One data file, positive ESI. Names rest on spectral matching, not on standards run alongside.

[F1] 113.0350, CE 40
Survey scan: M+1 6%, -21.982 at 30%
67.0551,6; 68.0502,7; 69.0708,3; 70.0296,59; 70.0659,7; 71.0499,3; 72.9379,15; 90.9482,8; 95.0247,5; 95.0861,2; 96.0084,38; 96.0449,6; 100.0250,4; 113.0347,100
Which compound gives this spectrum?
Likely formula C4H4N2O2 ([M+H]+, ion C4H5N2O2+). Estimated probability 0.99. Eluted at 2.2 min.
Possible structures for C4H4N2O2 [M+H]+ (probability): 31% Uracil, O=c1cc[nH]c(=O)[nH]1; 69% none of these
Peak formulas, by exact mass: 70.0296 = C3H4NO+; 95.0247 = C4H3N2O+; 96.0084 = C4H2NO2+; 113.0347 = C4H5N2O2+ (precursor)

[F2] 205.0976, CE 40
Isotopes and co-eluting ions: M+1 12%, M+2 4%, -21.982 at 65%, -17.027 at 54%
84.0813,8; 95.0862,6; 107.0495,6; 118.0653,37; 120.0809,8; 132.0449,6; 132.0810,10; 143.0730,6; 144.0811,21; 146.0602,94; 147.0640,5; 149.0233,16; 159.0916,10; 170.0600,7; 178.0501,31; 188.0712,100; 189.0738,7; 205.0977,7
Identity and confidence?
Formula C11H12N2O2, ion [M+H]+. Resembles Tryptophan (NC(Cc1c[nH]c2ccccc12)C(=O)O) but not peak for peak; possibly an isomer. Eluted at 2.2 min.
Peak formulas, by exact mass: 118.0653 = C8H8N+; 132.0810 = C9H10N+; 144.0811 = C10H10N+; 146.0602 = C9H8NO+; 159.0916 = C10H11N2+; 170.0600 = C11H8NO+; 188.0712 = C11H10NO2+; 205.0977 = C11H13N2O2+ (precursor)

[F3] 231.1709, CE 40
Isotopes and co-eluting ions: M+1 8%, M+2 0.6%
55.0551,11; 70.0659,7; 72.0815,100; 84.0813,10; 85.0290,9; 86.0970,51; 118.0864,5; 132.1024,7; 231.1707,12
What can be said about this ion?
ValylIsoleucine, C11H22N2O3, [M+H]+, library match (level 2). SMILES CCC(C)C(NC(=O)C(N)C(C)C)C(=O)O Isomers are not excluded. Eluted at 2.2 min.
Peak formulas, by exact mass: 55.0551 = C4H7+; 70.0659 = C4H8N+; 72.0815 = C4H10N+; 84.0813 = C5H10N+; 86.0970 = C5H12N+; 132.1024 = C6H14NO2+; 231.1707 = C11H23N2O3+ (precursor)

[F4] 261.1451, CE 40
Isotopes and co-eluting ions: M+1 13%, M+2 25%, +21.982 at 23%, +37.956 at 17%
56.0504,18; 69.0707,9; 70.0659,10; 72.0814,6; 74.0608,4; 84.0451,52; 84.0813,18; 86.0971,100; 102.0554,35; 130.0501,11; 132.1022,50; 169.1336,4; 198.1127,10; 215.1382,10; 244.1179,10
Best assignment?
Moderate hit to gamma-Glutamylleucine, CC(C)CC(N=C(O)CCC(N)C(=O)O)C(=O)O; C11H20N2O5 as [M+H]+. The formula is firmer than the structure. Eluted at 2.2 min.
Peak formulas, by exact mass: 56.0504 = C3H6N+; 84.0451 = C4H6NO+; 86.0971 = C5H12N+; 102.0554 = C4H8NO2+; 130.0501 = C5H8NO3+; 132.1022 = C6H14NO2+; 198.1127 = C10H16NO3+; 244.1179 = C11H18NO5+

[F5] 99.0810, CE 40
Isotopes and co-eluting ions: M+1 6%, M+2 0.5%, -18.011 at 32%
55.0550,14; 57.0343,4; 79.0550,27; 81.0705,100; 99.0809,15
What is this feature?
Likely formula C6H10O ([M+H]+, ion C6H11O+). Estimated probability 0.79. Eluted at 2.2 min.
Possible structures for C6H10O [M+H]+ (probability): 18% Cyclohexanone, O=C1CCCCC1; 8% 3-methylcyclopentanone, CC1CCC(=O)C1; 7% 4-hexen-3-one, CC=CC(=O)CC; 67% none of these
Peak formulas, by exact mass: 55.0550 = C4H7+; 57.0343 = C3H5O+; 81.0705 = C6H9+; 99.0809 = C6H11O+ (precursor)

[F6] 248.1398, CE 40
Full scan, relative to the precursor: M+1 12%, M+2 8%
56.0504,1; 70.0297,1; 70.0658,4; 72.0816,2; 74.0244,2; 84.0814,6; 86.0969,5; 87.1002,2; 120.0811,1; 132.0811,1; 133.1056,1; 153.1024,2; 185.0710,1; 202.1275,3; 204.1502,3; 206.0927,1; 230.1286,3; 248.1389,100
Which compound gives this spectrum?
C13H18N3O2+ fits the precursor and fragments; [M+H]+ of C13H17N3O2. Structure not assigned. Eluted at 2.2 min.
Peak formulas, by exact mass: 56.0504 = C3H6N+; 70.0297 = C3H4NO+; 70.0658 = C4H8N+; 72.0816 = C4H10N+; 74.0244 = C2H4NO2+; 84.0814 = C5H10N+; 86.0969 = C5H12N+; 120.0811 = C8H10N+; 132.0811 = C9H10N+; 153.1024 = C8H13N2O+; 185.0710 = C11H9N2O+; 204.1502 = C12H18N3+; 206.0927 = C10H12N3O2+; 230.1286 = C13H16N3O+; 248.1389 = C13H18N3O2+ (precursor)

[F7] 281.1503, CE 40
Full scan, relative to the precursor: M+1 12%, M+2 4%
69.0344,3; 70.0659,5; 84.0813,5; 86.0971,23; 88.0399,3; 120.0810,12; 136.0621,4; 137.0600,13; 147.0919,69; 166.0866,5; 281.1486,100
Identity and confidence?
Unassigned. Eluted at 2.3 min.

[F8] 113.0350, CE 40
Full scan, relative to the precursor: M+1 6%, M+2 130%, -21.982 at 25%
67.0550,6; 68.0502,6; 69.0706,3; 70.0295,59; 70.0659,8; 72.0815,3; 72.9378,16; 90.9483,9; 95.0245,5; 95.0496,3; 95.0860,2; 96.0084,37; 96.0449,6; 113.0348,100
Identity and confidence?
Likely formula C4H4N2O2 ([M+H]+, ion C4H5N2O2+). Class: Diazines. Estimated probability 0.99. Eluted at 2.3 min.
Possible structures for C4H4N2O2 [M+H]+ (probability): 31% Uracil, O=c1cc[nH]c(=O)[nH]1; 69% none of these
Peak formulas, by exact mass: 70.0295 = C3H4NO+; 95.0245 = C4H3N2O+; 96.0084 = C4H2NO2+; 113.0348 = C4H5N2O2+ (precursor)

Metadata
Sample origin: Mus musculus
Mass spectrometer: ABI Sciex 5600 TripleTOF
Treatment: ovariectomy plus saline injection
Material: Feces
Run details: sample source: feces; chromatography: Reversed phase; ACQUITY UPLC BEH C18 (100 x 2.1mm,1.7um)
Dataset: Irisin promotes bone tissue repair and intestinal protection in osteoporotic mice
